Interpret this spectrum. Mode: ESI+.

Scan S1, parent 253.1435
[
253.147 / 172 "C14H21O4+ precursor"
236.092 / 31
235.146 / 34
235.135 / 35
235.112 / 101
221.118 / 76 "C13H17O3+ (CH4O lost)"
221.094 / 46
208.097 / 33
207.117 / 30
193.122 / 51
193.086 / 26
189.090 / 27
165.091 / 26
161.096 / 29
147.081 / 31
131.070 / 472 "C6H11O3+"
123.081 / 435
122.073 / 35
117.055 / 452 "C5H9O3+"
89.060 / 999
85.029 / 71 "C4H5O2+"
75.045 / 32
]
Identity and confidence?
Composition C14H21O4+; not identified further. Elutes at 2.8 min.

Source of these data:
Source given for the study: environmental samples
Mass spectrometer: Q Exactive
Extract: solid-phase extraction, PPL cartridge
Material: seawater dissolved organic matter
Setting: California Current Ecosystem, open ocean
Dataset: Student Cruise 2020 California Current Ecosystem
Keywords: DOM, Ocean, CCE
